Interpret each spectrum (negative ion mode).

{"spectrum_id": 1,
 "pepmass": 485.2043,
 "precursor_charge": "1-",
 "peaks": {"61.9879": 19,"73.9947": 10,"87.0153": 10,"102.9928": 10,"109.0288": [9, "C6H5O2-"],"120.0449": [14, "C7H6NO-"],"129.9754": 13,"192.0665": [19, "C10H10NO3-"],"194.2264": 10,"266.1511": [26, "C13H20N3O3-"],"292.1665": [17, "C15H22N3O3-"],"305.1628": [14, "C17H23NO4-•"],"349.1882": [100, "C17H25N4O4-"],"441.1787": 12,"454.2992": 10,"485.2035": [100, "C24H29N4O7- precursor"]}}
Annotation: Ion formula C24H29N4O7-; adduct and structure open. RT 8.2 min. CE 35.

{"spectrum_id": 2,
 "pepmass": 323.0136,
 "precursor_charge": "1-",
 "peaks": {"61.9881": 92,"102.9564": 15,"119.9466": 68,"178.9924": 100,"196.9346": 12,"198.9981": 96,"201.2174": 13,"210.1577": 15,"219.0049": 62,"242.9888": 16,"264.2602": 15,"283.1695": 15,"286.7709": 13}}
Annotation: No annotation. RT 8.1 min. CE 35.

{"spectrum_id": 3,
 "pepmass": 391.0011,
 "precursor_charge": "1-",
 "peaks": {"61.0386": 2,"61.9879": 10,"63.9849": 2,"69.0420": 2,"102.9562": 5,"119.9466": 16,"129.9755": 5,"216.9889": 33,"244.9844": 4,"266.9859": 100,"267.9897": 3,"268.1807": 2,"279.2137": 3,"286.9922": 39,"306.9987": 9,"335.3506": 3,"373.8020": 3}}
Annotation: Not annotated. RT 8.8 min. CE 35.

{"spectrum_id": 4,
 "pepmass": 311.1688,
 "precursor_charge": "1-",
 "peaks": {"61.9880": 1,"112.9852": 1,"118.9659": 2,"146.9609": 11,"170.0044": 1,"174.9557": 13,"175.9686": 1,"183.0118": [42, "C8H7O3S-"],"184.0201": [6, "C8H8O3S-•"],"198.0352": 1,"204.9891": 1,"225.0591": 1,"311.1684": [100, "C17H27O3S- precursor"]}}
Annotation: C17H27O3S-; most likely C17H28O3S as [M-H]-. No structure assigned. RT 9.3 min. CE 35.
Ranked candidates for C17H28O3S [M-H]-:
- 4-undecan-3-ylbenzenesulfonic acid, CCCCCCCCC(CC)c1ccc(S(=O)(=O)O)cc1 (0.12)
- 4-undecan-6-ylbenzenesulfonic acid, CCCCCC(CCCCC)c1ccc(S(=O)(=O)O)cc1 (0.11)
- 4-undecan-2-ylbenzenesulfonic acid, CCCCCCCCCC(C)c1ccc(S(=O)(=O)O)cc1 (0.06)
- C11-LAS, CCCCCCC(CCCC)c1ccc(S(=O)(=O)O)cc1 (0.05)
- other (0.66)

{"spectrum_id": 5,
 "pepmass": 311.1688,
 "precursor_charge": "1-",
 "peaks": {"61.9880": 2,"68.9955": 1,"112.9853": 1,"118.9660": 3,"119.0499": 1,"130.9922": 1,"146.9609": 13,"170.0043": 1,"174.9558": 18,"175.9682": 2,"183.0119": [44, "C8H7O3S-"],"184.0202": [6, "C8H8O3S-•"],"197.0275": [2, "C9H9O3S-"],"198.0352": 1,"204.9894": 1,"270.9813": 1,"311.1685": [100, "C17H27O3S- precursor"]}}
Annotation: C17H27O3S-; most likely C17H28O3S as [M-H]-. No structure assigned. RT 9.2 min. CE 35.
Ranked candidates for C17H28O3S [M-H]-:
- 4-undecan-3-ylbenzenesulfonic acid, CCCCCCCCC(CC)c1ccc(S(=O)(=O)O)cc1 (0.12)
- 4-undecan-6-ylbenzenesulfonic acid, CCCCCC(CCCCC)c1ccc(S(=O)(=O)O)cc1 (0.11)
- 4-undecan-2-ylbenzenesulfonic acid, CCCCCCCCCC(C)c1ccc(S(=O)(=O)O)cc1 (0.06)
- C11-LAS, CCCCCCC(CCCC)c1ccc(S(=O)(=O)O)cc1 (0.05)
- other (0.66)

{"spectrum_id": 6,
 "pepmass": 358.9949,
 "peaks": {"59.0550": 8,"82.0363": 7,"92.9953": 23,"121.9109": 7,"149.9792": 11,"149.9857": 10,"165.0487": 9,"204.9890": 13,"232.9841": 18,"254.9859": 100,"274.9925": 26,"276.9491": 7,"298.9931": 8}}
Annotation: No annotation. RT 9.3 min. CE 35.

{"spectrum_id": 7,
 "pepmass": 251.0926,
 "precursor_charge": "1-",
 "peaks": {"55.0668": 6,"62.8972": 5,"76.9698": 25,"79.9571": 36,"80.0852": 5,"114.9895": 7,"116.9953": 7,"120.9597": 64,"149.0968": [6, "C10H13O-"],"154.9507": 7,"170.8687": 6,"177.0916": [13, "C11H13O2-"],"179.1074": [55, "C11H15O2-"],"195.1025": [9, "C11H15O3-"],"205.0867": [7, "C12H13O3-"],"223.0973": [100, "C12H15O4-"],"251.0932": [88, "C13H15O5- precursor"]}}
Annotation: Ion formula C13H15O5-; adduct and structure open. RT 9.1 min. CE 35.

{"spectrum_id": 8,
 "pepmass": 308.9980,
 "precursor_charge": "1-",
 "peaks": {"54.0178": 2,"61.9880": 15,"104.9535": 12,"113.9766": 3,"154.9922": 8,"182.9867": 3,"204.9891": 100,"224.9955": [32, "C6H3F5NaO2-"],"245.0016": 4,"283.8143": 3}}
Annotation: Ion formula C7H5F7NaO4-; adduct and structure open. Another ion of the same compound would help confirm this. RT 8.3 min. CE 35.

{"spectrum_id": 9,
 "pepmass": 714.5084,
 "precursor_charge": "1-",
 "peaks": {"78.9586": 2,"140.0114": 3,"196.0378": 2,"253.2171": [100, "C16H29O2-"],"281.2484": [40, "C18H33O2-"],"478.2922": 3,"714.5074": [22, "C39H73NO8P- precursor"]}}
Annotation: Level 3: PE 16:1_18:1 | C39H74NO8P | [M-H]-. Chain lengths come from the fragments; sn-positions and double-bond positions are open. RT 9.3 min. CE 35.

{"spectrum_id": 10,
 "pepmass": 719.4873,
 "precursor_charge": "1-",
 "peaks": {"78.9586": 3,"152.9956": [9, "C3H6O5P-"],"253.2171": [100, "C16H29O2-"],"254.2202": 3,"255.2327": [42, "C16H31O2-"],"283.2642": 2,"391.2247": 2,"719.4858": [45, "C38H72O10P- precursor"]}}
Annotation: phosphatidylglycerol (or its isomer BMP); PG 16:0_16:1; C38H73O10P; [M-H]-. RT 9.3 min. CE 35.

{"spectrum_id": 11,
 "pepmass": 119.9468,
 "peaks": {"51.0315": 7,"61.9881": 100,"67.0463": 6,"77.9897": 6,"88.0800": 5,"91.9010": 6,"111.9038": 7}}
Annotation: No confident match or formula. RT 8.1 min. CE 35.

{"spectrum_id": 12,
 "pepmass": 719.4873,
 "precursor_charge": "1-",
 "peaks": {"78.9588": [4, "O3P-"],"152.9955": [8, "C3H6O5P-"],"171.0061": 2,"253.2171": [100, "C16H29O2-"],"254.2203": 3,"255.2327": [42, "C16H31O2-"],"483.2728": 2,"719.4863": [46, "C38H72O10P- precursor"]}}
Annotation: Level 3: PG 16:0_16:1 | C38H73O10P | [M-H]-. RT 9.3 min. CE 35.

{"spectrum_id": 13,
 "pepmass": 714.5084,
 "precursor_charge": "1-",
 "peaks": {"61.9880": 3,"78.9586": 2,"140.0112": 3,"196.0376": 3,"253.2170": [100, "C16H29O2-"],"254.2207": 4,"281.2482": [40, "C18H33O2-"],"478.2927": 3,"714.5076": [20, "C39H73NO8P- precursor"]}}
Annotation: phosphatidylethanolamine; PE 16:1_18:1; C39H74NO8P; [M-H]-. Chain lengths come from the fragments; sn-positions and double-bond positions are open. RT 9.2 min. CE 35.

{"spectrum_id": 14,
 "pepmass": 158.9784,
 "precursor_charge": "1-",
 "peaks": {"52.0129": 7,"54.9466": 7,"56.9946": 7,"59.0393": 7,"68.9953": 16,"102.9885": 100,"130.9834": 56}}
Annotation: No confident match or formula. RT 8.2 min. CE 35.

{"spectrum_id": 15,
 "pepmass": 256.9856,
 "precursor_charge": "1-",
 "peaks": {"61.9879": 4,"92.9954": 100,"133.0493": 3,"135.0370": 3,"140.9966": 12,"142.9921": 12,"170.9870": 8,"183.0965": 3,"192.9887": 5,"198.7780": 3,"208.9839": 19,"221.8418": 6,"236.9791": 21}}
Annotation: Not annotated. RT 9.1 min. CE 35.

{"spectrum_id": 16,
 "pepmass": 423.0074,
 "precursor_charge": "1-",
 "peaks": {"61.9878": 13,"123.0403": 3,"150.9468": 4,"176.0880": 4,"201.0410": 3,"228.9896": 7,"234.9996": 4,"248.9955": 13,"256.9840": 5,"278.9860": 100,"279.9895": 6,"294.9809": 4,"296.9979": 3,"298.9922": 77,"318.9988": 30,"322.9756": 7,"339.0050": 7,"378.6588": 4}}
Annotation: No confident match or formula. RT 9.0 min. CE 35.

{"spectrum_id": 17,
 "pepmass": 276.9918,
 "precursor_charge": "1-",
 "peaks": {"61.9880": 6,"74.8940": 4,"92.9953": 4,"192.9891": [100, "C5H2F4NaO2-"],"208.9353": 5}}
Annotation: Ion formula C6H4F6NaO4-; adduct and structure open. Another ion of the same compound would help confirm this. RT 8.6 min. CE 35.

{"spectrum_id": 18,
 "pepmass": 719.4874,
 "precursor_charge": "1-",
 "peaks": {"61.9881": 3,"78.9587": 3,"152.9956": [8, "C3H6O5P-"],"171.0063": 2,"174.9559": 4,"253.2170": [100, "C16H29O2-"],"255.2328": [40, "C16H31O2-"],"719.4861": [46, "C38H72O10P- precursor"]}}
Annotation: Lipid: PG 16:0_16:1 (C38H73O10P, [M-H]-). RT 9.2 min. CE 35.

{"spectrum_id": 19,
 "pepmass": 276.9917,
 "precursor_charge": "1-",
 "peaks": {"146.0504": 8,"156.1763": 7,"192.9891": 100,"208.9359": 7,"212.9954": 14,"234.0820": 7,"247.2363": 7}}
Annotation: Unknown. RT 8.7 min. CE 35.

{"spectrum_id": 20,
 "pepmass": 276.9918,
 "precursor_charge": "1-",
 "peaks": {"59.0505": 3,"61.9880": 5,"70.0652": 3,"162.9982": 4,"168.9889": [7, "C3H2F4NaO2-"],"181.0847": 4,"192.9890": [100, "C5H2F4NaO2-"],"209.0800": 3,"212.9953": [27, "C5H3F5NaO2-"]}}
Annotation: Ion formula C6H4F6NaO4-; adduct and structure open. Another ion of the same compound would help confirm this. RT 8.4 min. CE 35.

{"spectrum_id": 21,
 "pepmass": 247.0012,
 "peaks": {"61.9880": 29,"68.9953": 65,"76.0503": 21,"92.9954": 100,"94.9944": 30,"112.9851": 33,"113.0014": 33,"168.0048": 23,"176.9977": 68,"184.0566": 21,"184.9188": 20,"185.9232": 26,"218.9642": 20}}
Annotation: Unassigned. RT 8.5 min. CE 35.

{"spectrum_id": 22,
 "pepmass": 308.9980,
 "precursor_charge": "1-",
 "peaks": {"61.9880": 11,"104.9533": 8,"154.9922": 6,"204.9891": 100,"224.9953": [40, "C6H3F5NaO2-"],"245.0020": [7, "C6H4F6NaO2-"],"248.9796": 3,"302.8892": 2}}
Annotation: Ion formula C7H5F7NaO4-; adduct and structure open. Another ion of the same compound would help confirm this. RT 8.4 min. CE 35.

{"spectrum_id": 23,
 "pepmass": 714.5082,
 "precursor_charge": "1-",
 "peaks": {"78.9585": 2,"140.0111": 3,"196.0376": 2,"253.2171": [100, "C16H29O2-"],"281.2484": [41, "C18H33O2-"],"478.2938": [4, "C23H45NO7P-"],"714.5071": [23, "C39H73NO8P- precursor"]}}
Annotation: Lipid: PE 16:1_18:1 (C39H74NO8P, [M-H]-). RT 9.3 min. CE 35.

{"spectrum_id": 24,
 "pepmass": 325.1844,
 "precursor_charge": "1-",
 "peaks": {"61.9881": 2,"92.9954": 1,"146.9874": 1,"170.0038": 2,"183.0118": [42, "C8H7O3S-"],"184.0198": [6, "C8H8O3S-•"],"197.0278": 1,"216.9895": 1,"244.9846": 1,"264.9904": 2,"304.9831": 3,"325.1840": [100, "C18H29O3S- precursor"]}}
Annotation: C18H29O3S-; most likely C18H30O3S as [M-H]-. No structure assigned. RT 9.4 min. CE 35.
Ranked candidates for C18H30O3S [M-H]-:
- 4-dodecan-3-ylbenzenesulfonic acid, CCCCCCCCCC(CC)c1ccc(S(=O)(=O)O)cc1 (0.11)
- 4-dodecan-6-ylbenzenesulfonic acid, CCCCCCC(CCCCC)c1ccc(S(=O)(=O)O)cc1 (0.11)
- 4-dodecan-2-ylbenzenesulfonic acid, CCCCCCCCCCC(C)c1ccc(S(=O)(=O)O)cc1 (0.06)
- Dodecylbenzenesulfonic acid, CCCCCCCCCCCCc1ccc(S(=O)(=O)O)cc1 (0.05)
- other (0.67)

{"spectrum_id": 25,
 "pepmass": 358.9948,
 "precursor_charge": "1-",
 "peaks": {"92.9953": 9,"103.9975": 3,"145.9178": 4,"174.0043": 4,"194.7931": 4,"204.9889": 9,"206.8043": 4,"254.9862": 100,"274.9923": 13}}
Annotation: Unassigned. RT 8.6 min. CE 35.

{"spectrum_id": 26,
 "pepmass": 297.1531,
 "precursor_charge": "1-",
 "peaks": {"92.9278": 7,"102.9565": 3,"112.9849": 1,"119.0496": 2,"136.0859": 1,"160.9759": 2,"170.0039": 2,"180.9892": 2,"183.0119": [53, "C8H7O3S-"],"184.0201": [9, "C8H8O3S-•"],"276.9889": 1,"297.1527": [100, "C16H25O3S- precursor"]}}
Annotation: C16H25O3S-; most likely C16H26O3S as [M-H]-. No structure assigned. Likely class: Benzene and substituted derivatives. RT 9.4 min. CE 35.
Ranked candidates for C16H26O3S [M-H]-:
- 4-decan-3-ylbenzenesulfonic acid, CCCCCCCC(CC)c1ccc(S(=O)(=O)O)cc1 (0.18)
- 4-decan-2-ylbenzenesulfonic acid, CCCCCCCCC(C)c1ccc(S(=O)(=O)O)cc1 (0.07)
- 4-decylbenzenesulfonic acid, CCCCCCCCCCc1ccc(S(=O)(=O)O)cc1 (0.05)
- 4-decan-5-ylbenzenesulfonic acid, CCCCCC(CCCC)c1ccc(S(=O)(=O)O)cc1 (0.04)
- C10-LAS, CCCCCCC(CCC)c1ccc(S(=O)(=O)O)cc1 (0.04)
- other (0.62)

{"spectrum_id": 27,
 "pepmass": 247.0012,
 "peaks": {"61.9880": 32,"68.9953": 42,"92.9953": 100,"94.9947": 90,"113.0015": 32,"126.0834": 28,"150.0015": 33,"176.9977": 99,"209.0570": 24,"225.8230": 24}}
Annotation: Unassigned. RT 8.2 min. CE 35.

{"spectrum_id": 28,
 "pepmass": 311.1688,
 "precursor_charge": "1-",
 "peaks": {"61.9880": 2,"68.9954": 1,"112.9851": 1,"118.9659": 1,"146.9608": 9,"170.0036": 1,"174.9558": 12,"175.9680": 1,"183.0118": [47, "C8H7O3S-"],"184.0199": [6, "C8H8O3S-•"],"197.0274": 1,"270.9805": 1,"311.1684": [100, "C17H27O3S- precursor"]}}
Annotation: C17H27O3S-; most likely C17H28O3S as [M-H]-. No structure assigned. RT 9.4 min. CE 35.
Ranked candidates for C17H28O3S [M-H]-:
- 4-undecan-3-ylbenzenesulfonic acid, CCCCCCCCC(CC)c1ccc(S(=O)(=O)O)cc1 (0.12)
- 4-undecan-6-ylbenzenesulfonic acid, CCCCCC(CCCCC)c1ccc(S(=O)(=O)O)cc1 (0.11)
- 4-undecan-2-ylbenzenesulfonic acid, CCCCCCCCCC(C)c1ccc(S(=O)(=O)O)cc1 (0.06)
- C11-LAS, CCCCCCC(CCCC)c1ccc(S(=O)(=O)O)cc1 (0.05)
- other (0.66)

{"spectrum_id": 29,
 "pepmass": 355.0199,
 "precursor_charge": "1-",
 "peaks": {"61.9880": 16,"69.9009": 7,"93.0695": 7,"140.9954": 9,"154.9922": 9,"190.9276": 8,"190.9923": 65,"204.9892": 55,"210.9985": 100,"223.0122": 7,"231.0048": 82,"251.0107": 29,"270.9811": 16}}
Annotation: Unknown. RT 8.6 min. CE 35.

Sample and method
Species: Vibrio cholerae
Acquired on: Thermo Fusion Orbitrap
Method: rp neg
Material: bacterial cells
Strain: N16961 background
Sample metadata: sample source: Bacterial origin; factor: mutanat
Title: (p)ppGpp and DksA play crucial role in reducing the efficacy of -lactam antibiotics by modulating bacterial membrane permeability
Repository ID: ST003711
